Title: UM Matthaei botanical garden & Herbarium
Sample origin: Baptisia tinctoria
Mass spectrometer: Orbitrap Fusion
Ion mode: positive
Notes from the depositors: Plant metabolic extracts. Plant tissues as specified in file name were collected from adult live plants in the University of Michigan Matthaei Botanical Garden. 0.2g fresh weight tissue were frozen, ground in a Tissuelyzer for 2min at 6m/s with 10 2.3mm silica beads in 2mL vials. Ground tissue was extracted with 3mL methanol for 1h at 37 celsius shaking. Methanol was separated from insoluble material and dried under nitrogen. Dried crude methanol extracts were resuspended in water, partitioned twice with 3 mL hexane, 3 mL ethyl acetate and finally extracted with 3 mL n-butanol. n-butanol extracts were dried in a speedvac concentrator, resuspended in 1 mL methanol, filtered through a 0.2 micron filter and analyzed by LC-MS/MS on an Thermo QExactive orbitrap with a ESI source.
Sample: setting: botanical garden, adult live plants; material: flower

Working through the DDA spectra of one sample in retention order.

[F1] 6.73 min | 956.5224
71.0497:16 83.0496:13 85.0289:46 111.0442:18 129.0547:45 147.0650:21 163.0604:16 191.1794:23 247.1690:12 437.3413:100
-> Likely formula C48H74O18 ([M+NH4]+, ion C48H78NO18+).
Peak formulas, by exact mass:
- 437.3413 C30H45O2+
- 247.1690 C16H23O2+
- 191.1794 C14H23+
- 163.0604 C6H11O5+
- 147.0650 C6H11O4+
- 129.0547 C6H9O3+
- 111.0442 C6H7O2+
- 85.0289 C4H5O2+
- 83.0496 C5H7O+
- 71.0497 C4H7O+

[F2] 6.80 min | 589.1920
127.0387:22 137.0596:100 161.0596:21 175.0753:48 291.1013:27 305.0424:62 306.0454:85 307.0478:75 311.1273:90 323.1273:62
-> Ion formula C29H33O13+; adduct and structure open.
Peak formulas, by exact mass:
- 323.1273 C20H19O4+
- 311.1273 C19H19O4+
- 291.1013 C19H15O3+
- 175.0753 C11H11O2+
- 161.0596 C10H9O2+
- 137.0596 C8H9O2+
- 127.0387 C6H7O3+

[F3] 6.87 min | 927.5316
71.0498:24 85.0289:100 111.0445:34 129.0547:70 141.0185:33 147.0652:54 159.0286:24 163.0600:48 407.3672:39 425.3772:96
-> CC1OC(OC2C(OC3C(OC4CCC5(C)C(CCC6(C)C5CC=C5C7CC(C)(C)CC(O)C7(C)CCC56C)C4(C)C)OC(C(=O)O)C(O)C3O)OC(CO)C(O)C2O)C(O)C(O)C1O or a close isomer (C48H78O17, [M+H]+). Class: Organooxygen compounds.
Peak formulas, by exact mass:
- 425.3772 C30H49O+
- 407.3672 C30H47+
- 163.0600 C6H11O5+
- 159.0286 C6H7O5+
- 147.0652 C6H11O4+
- 141.0185 C6H5O4+
- 129.0547 C6H9O3+
- 111.0445 C6H7O2+
- 85.0289 C4H5O2+
- 71.0498 C4H7O+
Ranked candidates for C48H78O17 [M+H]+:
- CC1OC(OC2C(OC3C(OC4CCC5(C)C(CCC6(C)C5CC=C5C7CC(C)(C)CC(O)C7(C)CCC56C)C4(C)C)OC(C(=O)O)C(O)C3O)OC(CO)C(O)C2O)C(O)C(O)C1O, p=0.26
- none of these, p=0.74

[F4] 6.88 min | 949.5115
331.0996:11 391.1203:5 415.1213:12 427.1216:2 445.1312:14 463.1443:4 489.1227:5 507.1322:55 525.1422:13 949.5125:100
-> Level 3: C48H78O17 | [M+Na]+ | CC1OC(OC2C(OC3C(OC4CCC5(C)C(CCC6(C)C5CC=C5C7CC(C)(C)CC(O)C7(C)CCC56C)C4(C)C)OC(C(=O)O)C(O)C3O)OC(CO)C(O)C2O)C(O)C(O)C1O or isomer. (Lipids and lipid-like molecules > Prenol lipids).
Peak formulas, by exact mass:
- 949.5125 precursor
- 525.1422 C18H30NaO16+
- 507.1322 C18H28NaO15+
- 445.1312 C17H26NaO12+
- 427.1216 C17H24NaO11+
- 415.1213 C16H24NaO11+
- 391.1203 C14H24NaO11+
- 331.0996 C12H20NaO9+

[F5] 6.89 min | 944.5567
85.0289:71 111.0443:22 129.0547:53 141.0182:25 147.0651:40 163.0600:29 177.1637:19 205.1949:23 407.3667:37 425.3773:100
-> [M+NH4]+ of C48H78O17; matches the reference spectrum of C1(OC2C(OC3C(OC4CCC5(C)C(CCC6(C)C5CC=C5C7CC(C)(C)CC(O)C7(C)CCC56C)C4(C)C)OC(C(=O)O)C(O)C3O)OC(CO)C(O)C2O)OC(C)C(O)C(O)C1O. Regioisomers cannot be ruled out by MS2. Belongs to Lipids and lipid-like molecules / Prenol lipids.
Peak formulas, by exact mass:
- 425.3773 C30H49O+
- 407.3667 C30H47+
- 205.1949 C15H25+
- 177.1637 C13H21+
- 163.0600 C6H11O5+
- 147.0651 C6H11O4+
- 141.0182 C6H5O4+
- 129.0547 C6H9O3+
- 111.0443 C6H7O2+
- 85.0289 C4H5O2+

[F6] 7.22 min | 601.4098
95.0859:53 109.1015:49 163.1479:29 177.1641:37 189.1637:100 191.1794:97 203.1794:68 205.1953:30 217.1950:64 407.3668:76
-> Ion formula C36H57O7+; adduct and structure open. Class: Prenol lipids.
Peak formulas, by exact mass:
- 407.3668 C30H47+
- 217.1950 C16H25+
- 205.1953 C15H25+
- 203.1794 C15H23+
- 191.1794 C14H23+
- 189.1637 C14H21+
- 177.1641 C13H21+
- 163.1479 C12H19+
- 109.1015 C8H13+
- 95.0859 C7H11+
Ranked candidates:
- CC1(C)CCC2(C(=O)OC3OC(CO)C(O)C(O)C3O)CCC3(C)C(=CCC4C5(C)CCC(O)C(C)(C)C5CCC43C)C2C1 as [M+H-H2O]+, p=0.26
- Vitalboside A, CC1(C)CCC2(C(=O)O)CCC3(C)C(=CCC4C5(C)CCC(OC6OC(CO)C(O)C(O)C6O)C(C)(C)C5CCC43C)C2C1 as [M+H-H2O]+, p=0.03
- CC1(C)CCC2(C(=O)O)C(O)CC3(C)C(=CCC4C5(C)CCC(OC(=O)CC(C)(C)C(=O)O)C(C)(C)C5CCC43C)C2C1 as [M+H]+, p=0.03
- none of these, p=0.68

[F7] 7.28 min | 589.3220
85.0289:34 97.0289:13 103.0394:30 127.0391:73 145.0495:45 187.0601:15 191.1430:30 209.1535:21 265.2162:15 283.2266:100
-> Ion formula C29H49O12+; adduct and structure open.
Peak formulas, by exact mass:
- 283.2266 C17H31O3+
- 265.2162 C17H29O2+
- 209.1535 C13H21O2+
- 191.1430 C13H19O+
- 187.0601 C8H11O5+
- 145.0495 C6H9O4+
- 127.0391 C6H7O3+
- 103.0394 C4H7O3+
- 97.0289 C5H5O2+
- 85.0289 C4H5O2+

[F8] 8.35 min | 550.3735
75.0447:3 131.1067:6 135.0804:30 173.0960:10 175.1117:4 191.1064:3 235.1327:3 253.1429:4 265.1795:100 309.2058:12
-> Ion formula C31H52NO7+; adduct and structure open. Class: Benzene and substituted derivatives.
Peak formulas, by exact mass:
- 309.2058 C18H29O4+
- 265.1795 C16H25O3+
- 253.1429 C14H21O4+
- 173.0960 C12H13O+
- 135.0804 C9H11O+
- 131.1067 C7H15O2+
